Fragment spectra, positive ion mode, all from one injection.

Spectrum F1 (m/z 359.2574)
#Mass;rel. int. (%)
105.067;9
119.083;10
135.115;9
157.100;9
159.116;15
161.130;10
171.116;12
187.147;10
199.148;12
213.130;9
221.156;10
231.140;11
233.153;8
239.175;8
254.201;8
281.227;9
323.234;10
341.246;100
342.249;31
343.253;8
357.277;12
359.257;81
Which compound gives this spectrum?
Composition C23H35O3+; not identified further. tR 5.0 min.
Possible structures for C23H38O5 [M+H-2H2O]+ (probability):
- 0.20 Norcholic acid, CC(CC(=O)O)C1CCC2C3C(O)CC4CC(O)CCC4(C)C3CC(O)C12C
- 0.80 other
Peaks:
- 159.116: C12H15+
- 171.116: C13H15+
- 187.147: C14H19+
- 199.148: C15H19+
- 233.153: C15H21O2+
- 281.227: C21H29+
- 341.246: C23H33O2+
- 359.257: C23H35O3+ (precursor)

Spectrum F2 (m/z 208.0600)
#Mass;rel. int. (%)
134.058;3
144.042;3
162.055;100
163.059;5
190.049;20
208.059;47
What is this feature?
Likely formula C10H9NO4 ([M+H]+, ion C10H10NO4+). tR 2.0 min.
Possible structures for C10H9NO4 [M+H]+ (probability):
- 0.08 2-(6-hydroxy-2-oxo-1,3-dihydroindol-3-yl)acetic acid, O=C(O)CC1C(=O)Nc2cc(O)ccc21
- 0.07 2-(7-hydroxy-2-oxo-1,3-dihydroindol-3-yl)acetic acid, O=C(O)CC1C(=O)Nc2c(O)cccc21
- 0.05 2-(5-hydroxy-2-oxo-1,3-dihydroindol-3-yl)acetic acid, O=C(O)CC1C(=O)Nc2ccc(O)cc21 (in silico)
- 0.80 other
Peaks:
- 162.055: C9H8NO2+
- 190.049: C10H8NO3+
- 208.059: C10H10NO4+ (precursor)

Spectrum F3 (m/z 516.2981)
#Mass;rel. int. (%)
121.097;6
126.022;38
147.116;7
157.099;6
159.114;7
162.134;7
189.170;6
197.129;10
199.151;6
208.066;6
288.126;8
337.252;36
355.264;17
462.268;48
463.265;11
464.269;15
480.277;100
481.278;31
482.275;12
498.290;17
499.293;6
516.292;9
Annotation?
[M+H]+ of C26H45NO7S: taurohyocholic acid, CC(CCC(=O)NCCS(=O)(=O)O)C1CCC2C3C(O)C(O)C4CC(O)CCC4(C)C3CCC12C, or an isomer much like it. Class: Steroids and steroid derivatives. tR 3.9 min.
Possible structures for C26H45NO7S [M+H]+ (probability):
- 0.29 taurohyocholic acid, CC(CCC(=O)NCCS(=O)(=O)O)C1CCC2C3C(O)C(O)C4CC(O)CCC4(C)C3CCC12C
- 0.07 CC(CCC(=O)NCCS(=O)(=O)O)C1CCC2C3CC(O)C4CC(O)CCC4(C)C3CC(O)C12C
- 0.05 CC(CCC(=O)NCCS(=O)(=O)O)C1CCC2C3(O)CCC4CC(O)CCC4(C)C3CC(O)C12C
- 0.59 other
Peaks:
- 126.022: C2H8NO3S+
- 147.116: C11H15+
- 199.151: C12H23S+
- 288.126: C13H22NO4S+
- 337.252: C24H33O+
- 355.264: C21H39O2S+
- 462.268: C26H40NO4S+
- 480.277: C26H42NO5S+
- 516.292: C26H46NO7S+ (precursor)

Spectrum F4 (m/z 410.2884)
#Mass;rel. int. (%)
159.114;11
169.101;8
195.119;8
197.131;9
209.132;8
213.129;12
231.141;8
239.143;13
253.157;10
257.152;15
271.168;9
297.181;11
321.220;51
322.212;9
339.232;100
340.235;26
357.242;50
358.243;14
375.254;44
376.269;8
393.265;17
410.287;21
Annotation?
Likely formula C23H36O5 ([M+NH4]+, ion C23H40NO5+). tR 4.6 min.
Possible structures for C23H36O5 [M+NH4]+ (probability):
- 0.48 CC(CC(=O)O)C1CCC2C3C(=O)CC4CC(O)CCC4(C)C3CC(O)C12C
- 0.05 CC12CCC(O)CC1CC(=O)C1C2CC(O)C2(C)C(CCCC(=O)O)CCC12
- 0.04 CC(CCC(=O)O)C1CCC2C3C(O)CC4CC(O)CCC4(C)C3CC3OC312
- 0.43 other
Peaks:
- 169.101: C13H13+
- 197.131: C15H17+
- 209.132: C16H17+
- 321.220: C23H29O+
- 339.232: C23H31O2+
- 357.242: C23H33O3+
- 410.287: C23H40NO5+ (precursor)

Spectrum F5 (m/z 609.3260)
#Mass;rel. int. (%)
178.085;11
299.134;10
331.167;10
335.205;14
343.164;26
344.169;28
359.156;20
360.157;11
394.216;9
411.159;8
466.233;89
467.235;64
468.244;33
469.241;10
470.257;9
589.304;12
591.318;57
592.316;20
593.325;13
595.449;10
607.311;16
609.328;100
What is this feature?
Likely formula C33H44N4O7 ([M+H]+, ion C33H45N4O7+). tR 3.7 min.
Peaks:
- 178.085: C8H10N4O+•
- 299.134: C12H19N4O5+
- 335.205: C16H31O7+
- 343.164: C19H23N2O4+
- 344.169: C16H26NO7+
- 359.156: C14H23N4O7+
- 466.233: C26H32N3O5+
- 591.318: C33H43N4O6+
- 609.328: C33H45N4O7+ (precursor)

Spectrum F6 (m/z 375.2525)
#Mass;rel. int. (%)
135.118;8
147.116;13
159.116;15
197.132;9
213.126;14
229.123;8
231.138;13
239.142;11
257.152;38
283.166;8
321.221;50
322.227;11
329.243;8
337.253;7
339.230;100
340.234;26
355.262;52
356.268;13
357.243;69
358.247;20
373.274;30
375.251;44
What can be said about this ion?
Composition C23H35O4+; not identified further. tR 4.6 min.
Possible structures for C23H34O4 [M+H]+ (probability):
- 0.05 Digitoxigenin, CC12CCC(O)CC1CCC1C2CCC2(C)C(C3=CC(=O)OC3)CCC12O
- 0.04 CC12CCC(O)CC1CCC1C2CC(O)C2(C)C(C3=CC(=O)OC3)CCC12
- 0.04 CC12CCC(O)CC1CCC1(O)C2CCC2(C)C(C3=CC(=O)OC3)CCC21
- 0.04 CC(CC(=O)O)C1CCC2C3C(=O)CC4CC(=O)CCC4(C)C3CCC12C
- 0.04 Calcitroate, C=C1C(=CC=C2CCCC3(C)C2CCC3C(C)CC(=O)O)CC(O)CC1O
- 0.79 other
Peaks:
- 147.116: C11H15+
- 159.116: C12H15+
- 197.132: C15H17+
- 213.126: C15H17O+
- 231.138: C15H19O2+
- 257.152: C17H21O2+
- 321.221: C23H29O+
- 339.230: C23H31O2+
- 375.251: C23H35O4+ (precursor)

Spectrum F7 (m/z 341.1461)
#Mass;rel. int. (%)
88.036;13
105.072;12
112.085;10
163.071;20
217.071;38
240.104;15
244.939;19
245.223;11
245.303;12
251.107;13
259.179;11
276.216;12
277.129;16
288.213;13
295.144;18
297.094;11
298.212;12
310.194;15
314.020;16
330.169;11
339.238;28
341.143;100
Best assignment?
Unknown. tR 3.7 min.

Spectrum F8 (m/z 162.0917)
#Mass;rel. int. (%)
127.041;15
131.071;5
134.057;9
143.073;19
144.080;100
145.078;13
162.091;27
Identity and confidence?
Likely formula C10H11NO ([M+H]+, ion C10H12NO+). tR 3.1 min.
Possible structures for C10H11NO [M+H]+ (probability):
- 0.31 Indole-3-ethanol, OCCc1c[nH]c2ccccc12
- 0.03 2-(2H-isoindol-5-yl)ethanol, OCCc1ccc2c[nH]cc2c1
- 0.66 other
Peaks:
- 143.073: C10H9N+•
- 144.080: C10H10N+
- 162.091: C10H12NO+ (precursor)

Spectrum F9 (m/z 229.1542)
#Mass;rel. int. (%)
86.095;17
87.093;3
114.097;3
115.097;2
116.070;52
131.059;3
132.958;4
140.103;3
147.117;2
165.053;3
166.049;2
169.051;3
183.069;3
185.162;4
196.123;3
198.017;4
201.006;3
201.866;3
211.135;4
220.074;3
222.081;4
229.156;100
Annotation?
Likely formula C11H20N2O3 ([M+H]+, ion C11H21N2O3+). tR 1.9 min.
Possible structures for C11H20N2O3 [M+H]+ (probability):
- 0.14 H-Ile-Pro-OH, CCC(C)C(N)C(=O)N1CCCC1C(=O)O
- 0.04 Leucylproline, CC(C)CC(N)C(=O)N1CCCC1C(=O)O
- 0.82 other
Peaks:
- 116.070: C5H10NO2+
- 229.156: C11H21N2O3+ (precursor)

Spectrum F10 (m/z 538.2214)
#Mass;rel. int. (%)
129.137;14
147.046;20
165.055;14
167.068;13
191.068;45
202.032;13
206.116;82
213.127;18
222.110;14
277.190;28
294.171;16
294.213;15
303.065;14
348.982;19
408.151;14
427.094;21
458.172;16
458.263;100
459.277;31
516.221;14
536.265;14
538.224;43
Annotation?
Not annotated. tR 2.4 min.

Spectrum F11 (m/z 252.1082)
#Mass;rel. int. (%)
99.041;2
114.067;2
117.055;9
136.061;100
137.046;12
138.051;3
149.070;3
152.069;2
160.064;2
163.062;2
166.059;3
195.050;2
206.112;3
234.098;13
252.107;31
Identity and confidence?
Likely formula C10H13N5O3 ([M+H]+, ion C10H14N5O3+). tR 0.3 min.
Possible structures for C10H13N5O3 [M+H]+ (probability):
- 0.17 cordycepin, Nc1ncnc2c1ncn2C1OC(CO)CC1O
- 0.03 Deoxyadenosine, Nc1ncnc2c1ncn2C1CC(O)C(CO)O1
- 0.80 other
Peaks:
- 117.055: C5H9O3+
- 136.061: C5H6N5+
- 137.046: C7H7NO2+•
- 234.098: C10H12N5O2+
- 252.107: C10H14N5O3+ (precursor)

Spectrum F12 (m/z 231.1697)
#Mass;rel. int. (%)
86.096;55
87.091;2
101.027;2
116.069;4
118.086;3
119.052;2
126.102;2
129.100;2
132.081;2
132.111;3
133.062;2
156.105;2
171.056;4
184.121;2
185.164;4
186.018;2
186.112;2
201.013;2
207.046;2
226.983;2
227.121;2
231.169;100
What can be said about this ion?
Likely formula C11H22N2O3 ([M+H]+, ion C11H23N2O3+). tR 1.8 min.
Peaks:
- 86.096: C5H12N+
- 118.086: C5H12NO2+
- 132.081: C9H10N+
- 185.164: C10H21N2O+
- 186.112: C9H16NO3+
- 231.169: C11H23N2O3+ (precursor)

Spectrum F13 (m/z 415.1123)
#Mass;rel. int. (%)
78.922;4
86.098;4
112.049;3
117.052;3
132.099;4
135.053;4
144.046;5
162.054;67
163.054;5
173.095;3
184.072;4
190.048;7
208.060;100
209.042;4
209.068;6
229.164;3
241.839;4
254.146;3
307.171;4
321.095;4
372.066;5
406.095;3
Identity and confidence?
Composition C20H19N2O8+; not identified further. tR 2.1 min.
Peaks:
- 162.054: C9H8NO2+
- 163.054: C13H7+
- 208.060: C10H10NO4+
- 321.095: C16H17O7+

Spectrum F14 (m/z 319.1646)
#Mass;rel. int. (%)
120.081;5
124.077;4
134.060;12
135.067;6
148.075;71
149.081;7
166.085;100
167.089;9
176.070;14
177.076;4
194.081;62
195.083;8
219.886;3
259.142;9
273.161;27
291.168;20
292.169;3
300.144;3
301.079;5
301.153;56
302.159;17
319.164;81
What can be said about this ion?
Likely formula C17H22N2O4 ([M+H]+, ion C17H23N2O4+). tR 3.5 min.
Peaks:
- 120.081: C8H10N+
- 134.060: C8H8NO+
- 148.075: C9H10NO+
- 166.085: C9H12NO2+
- 176.070: C10H10NO2+
- 194.081: C10H12NO3+
- 301.153: C17H21N2O3+
- 319.164: C17H23N2O4+ (precursor)

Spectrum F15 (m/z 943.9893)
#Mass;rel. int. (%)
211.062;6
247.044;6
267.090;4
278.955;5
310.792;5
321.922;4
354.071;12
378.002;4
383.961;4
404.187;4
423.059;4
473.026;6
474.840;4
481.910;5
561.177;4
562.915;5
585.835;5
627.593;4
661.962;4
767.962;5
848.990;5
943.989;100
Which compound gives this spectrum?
Unknown. tR 0.5 min.

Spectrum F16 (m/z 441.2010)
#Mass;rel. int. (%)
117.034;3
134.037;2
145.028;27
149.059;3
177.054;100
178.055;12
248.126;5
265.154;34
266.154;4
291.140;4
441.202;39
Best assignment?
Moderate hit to Diferuloyl putrescine, COc1cc(C=CC(=O)NCCCCNC(=O)C=Cc2ccc(O)c(OC)c2)ccc1O; C24H28N2O6 as [M+H]+. The formula is firmer than the structure. tR 3.8 min.
Peaks:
- 117.034: C8H5O+
- 145.028: C9H5O2+
- 149.059: C9H9O2+
- 177.054: C10H9O3+
- 248.126: C14H18NO3+
- 265.154: C14H21N2O3+
- 266.154: C18H20NO+
- 441.202: C24H29N2O6+ (precursor)

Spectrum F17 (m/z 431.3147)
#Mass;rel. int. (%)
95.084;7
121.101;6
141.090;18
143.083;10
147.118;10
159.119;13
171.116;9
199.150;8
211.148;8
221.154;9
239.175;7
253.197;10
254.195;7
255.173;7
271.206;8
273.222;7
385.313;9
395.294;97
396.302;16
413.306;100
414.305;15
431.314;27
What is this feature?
Composition C27H43O4+; not identified further. Class: Steroids and steroid derivatives. tR 4.5 min.
Peaks:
- 95.084: C7H11+
- 121.101: C9H13+
- 141.090: C8H13O2+
- 171.116: C13H15+
- 211.148: C16H19+
- 221.154: C14H21O2+
- 255.173: C18H23O+
- 271.206: C19H27O+
- 395.294: C27H39O2+
- 396.302: C27H40O2+•
- 413.306: C27H41O3+
- 431.314: C27H43O4+ (precursor)

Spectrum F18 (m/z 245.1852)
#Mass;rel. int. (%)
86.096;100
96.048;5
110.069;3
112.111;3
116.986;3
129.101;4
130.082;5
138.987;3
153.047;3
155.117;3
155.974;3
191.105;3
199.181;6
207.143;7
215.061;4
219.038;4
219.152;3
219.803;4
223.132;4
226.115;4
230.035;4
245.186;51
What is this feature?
Likely formula C12H24N2O3 ([M+H]+, ion C12H25N2O3+). tR 2.2 min.
Possible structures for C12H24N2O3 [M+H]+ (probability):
- 0.16 Leucylleucine, CC(C)CC(N)C(=O)NC(CC(C)C)C(=O)O
- 0.08 H-Leu-Ile-OH, CCC(C)C(NC(=O)C(N)CC(C)C)C(=O)O
- 0.04 H-Ile-Leu-OH, CCC(C)C(N)C(=O)NC(CC(C)C)C(=O)O
- 0.72 other
Peaks:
- 86.096: C5H12N+
- 129.101: C6H13N2O+
- 199.181: C11H23N2O+
- 245.186: C12H25N2O3+ (precursor)

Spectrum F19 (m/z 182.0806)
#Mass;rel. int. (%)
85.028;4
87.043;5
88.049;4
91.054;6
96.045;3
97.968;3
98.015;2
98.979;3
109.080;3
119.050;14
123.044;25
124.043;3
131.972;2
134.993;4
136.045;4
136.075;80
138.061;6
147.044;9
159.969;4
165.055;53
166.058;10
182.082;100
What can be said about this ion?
Formula C9H11NO3, ion [M+H]+. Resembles Tyrosine (C(c1ccc(O)cc1)C(N)C(=O)O) but not peak for peak; possibly an isomer. tR 0.3 min.
Peaks:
- 91.054: C7H7+
- 119.050: C8H7O+
- 123.044: C7H7O2+
- 136.075: C8H10NO+
- 147.044: C9H7O2+
- 165.055: C9H9O3+
- 182.082: C9H12NO3+ (precursor)

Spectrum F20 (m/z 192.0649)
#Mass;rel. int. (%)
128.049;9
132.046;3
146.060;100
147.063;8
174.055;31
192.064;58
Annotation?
Composition C10H10NO3+; not identified further. tR 2.4 min.
Peaks:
- 128.049: C9H6N+
- 146.060: C9H8NO+
- 174.055: C10H8NO2+
- 192.064: C10H10NO3+ (precursor)

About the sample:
Sample origin: Mus musculus
Instrument: maXis
Study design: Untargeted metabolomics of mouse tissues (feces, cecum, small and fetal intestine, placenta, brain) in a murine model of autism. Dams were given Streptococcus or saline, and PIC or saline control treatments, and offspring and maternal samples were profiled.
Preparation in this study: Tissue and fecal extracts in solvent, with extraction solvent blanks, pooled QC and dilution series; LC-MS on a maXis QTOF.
Data set: CalTech murine model autism study
Repository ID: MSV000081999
